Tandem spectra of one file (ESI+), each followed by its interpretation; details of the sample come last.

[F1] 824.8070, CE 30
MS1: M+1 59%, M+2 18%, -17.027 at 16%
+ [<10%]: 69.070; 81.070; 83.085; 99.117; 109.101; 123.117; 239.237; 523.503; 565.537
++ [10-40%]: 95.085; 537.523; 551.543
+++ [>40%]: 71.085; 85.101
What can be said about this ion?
C52H106NO5+; most likely C52H102O5 as [M+NH4]+. No structure assigned. Class: Glycerolipids. RT = 1688 s.
Peak assignments: m/z 69.070 C5H9+; m/z 71.085 C5H11+; m/z 81.070 C6H9+; m/z 83.085 C6H11+; m/z 85.101 C6H13+; m/z 95.085 C7H11+; m/z 99.117 C7H15+; m/z 109.101 C8H13+; m/z 123.117 C9H15+; m/z 239.237 C16H31O+; m/z 537.523 C35H69O3+

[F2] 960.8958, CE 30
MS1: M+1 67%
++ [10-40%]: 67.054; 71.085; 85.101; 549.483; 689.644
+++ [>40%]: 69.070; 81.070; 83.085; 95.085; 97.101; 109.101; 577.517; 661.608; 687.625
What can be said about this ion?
Level 3: TG 58:2 | C61H114O6 | [M+NH4]+. RT = 1710 s.
Peak assignments: m/z 67.054 C5H7+; m/z 69.070 C5H9+; m/z 71.085 C5H11+; m/z 81.070 C6H9+; m/z 83.085 C6H11+; m/z 85.101 C6H13+; m/z 95.085 C7H11+; m/z 97.101 C7H13+; m/z 109.101 C8H13+; m/z 577.517 C37H69O4+; m/z 687.625 C45H83O4+; m/z 689.644 C45H85O4+

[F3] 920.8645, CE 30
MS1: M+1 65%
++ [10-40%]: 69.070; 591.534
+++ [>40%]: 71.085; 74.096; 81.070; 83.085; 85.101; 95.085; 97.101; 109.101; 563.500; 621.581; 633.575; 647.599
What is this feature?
The ion is C58H114NO6+. Class: Glycerolipids. RT = 1698 s.
Peak assignments: m/z 69.070 C5H9+; m/z 71.085 C5H11+; m/z 81.070 C6H9+; m/z 83.085 C6H11+; m/z 85.101 C6H13+; m/z 95.085 C7H11+; m/z 97.101 C7H13+; m/z 109.101 C8H13+; m/z 563.500 C36H67O4+; m/z 591.534 C38H71O4+; m/z 621.581 C40H77O4+

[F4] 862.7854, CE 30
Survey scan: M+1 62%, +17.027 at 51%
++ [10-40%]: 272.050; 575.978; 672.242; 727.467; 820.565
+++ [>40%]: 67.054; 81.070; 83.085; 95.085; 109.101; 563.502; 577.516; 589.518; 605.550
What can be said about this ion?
The ion is C54H104NO6+. Class: Glycerolipids. RT = 1686 s.
Peak assignments: m/z 67.054 C5H7+; m/z 81.070 C6H9+; m/z 83.085 C6H11+; m/z 95.085 C7H11+; m/z 109.101 C8H13+; m/z 563.502 C36H67O4+; m/z 577.516 C37H69O4+; m/z 589.518 C38H69O4+; m/z 605.550 C39H73O4+

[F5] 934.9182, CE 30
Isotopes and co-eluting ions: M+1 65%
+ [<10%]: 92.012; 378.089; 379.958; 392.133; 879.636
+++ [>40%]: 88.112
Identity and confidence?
Unassigned. RT = 1702 s

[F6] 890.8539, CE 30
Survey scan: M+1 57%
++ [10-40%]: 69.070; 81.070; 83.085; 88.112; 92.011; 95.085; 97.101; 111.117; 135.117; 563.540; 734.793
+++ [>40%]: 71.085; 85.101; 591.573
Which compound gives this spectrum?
The ion is C57H112NO5+. Class: Glycerolipids. RT = 1696 s.
Peak assignments: m/z 69.070 C5H9+; m/z 71.085 C5H11+; m/z 81.070 C6H9+; m/z 83.085 C6H11+; m/z 85.101 C6H13+; m/z 95.085 C7H11+; m/z 97.101 C7H13+; m/z 111.117 C8H15+; m/z 135.117 C10H15+; m/z 563.540 C37H71O3+

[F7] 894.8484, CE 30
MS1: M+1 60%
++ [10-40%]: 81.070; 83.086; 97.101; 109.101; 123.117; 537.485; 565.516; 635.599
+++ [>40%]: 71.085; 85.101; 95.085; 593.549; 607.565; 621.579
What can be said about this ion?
Lipid: TG 53:0 (C56H108O6, [M+NH4]+). RT = 1705 s.
Peak assignments: m/z 71.085 C5H11+; m/z 81.070 C6H9+; m/z 83.086 C6H11+; m/z 85.101 C6H13+; m/z 95.085 C7H11+; m/z 97.101 C7H13+; m/z 109.101 C8H13+; m/z 123.117 C9H15+; m/z 537.485 C34H65O4+; m/z 565.516 C36H69O4+; m/z 593.549 C38H73O4+; m/z 607.565 C39H75O4+; m/z 621.579 C40H77O4+

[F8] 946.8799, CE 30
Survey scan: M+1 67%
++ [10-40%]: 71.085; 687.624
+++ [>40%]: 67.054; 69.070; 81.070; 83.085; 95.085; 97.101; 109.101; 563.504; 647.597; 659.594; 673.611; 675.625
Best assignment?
triacylglycerol; TG 57:2; C60H112O6; [M+NH4]+. RT = 1686 s.
Peak assignments: m/z 67.054 C5H7+; m/z 69.070 C5H9+; m/z 71.085 C5H11+; m/z 81.070 C6H9+; m/z 83.085 C6H11+; m/z 95.085 C7H11+; m/z 97.101 C7H13+; m/z 109.101 C8H13+; m/z 563.504 C36H67O4+; m/z 647.597 C42H79O4+; m/z 659.594 C43H79O4+; m/z 673.611 C44H81O4+; m/z 675.625 C44H83O4+

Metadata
Sample origin: Mus musculus
Instrument: Thermo Q Exactive Orbitrap
Genotype: wild type
Treatment: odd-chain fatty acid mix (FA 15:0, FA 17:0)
Time: 96 h
Material: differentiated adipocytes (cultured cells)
Strain: 3T3-L1
Dose: 100 uM
Dataset: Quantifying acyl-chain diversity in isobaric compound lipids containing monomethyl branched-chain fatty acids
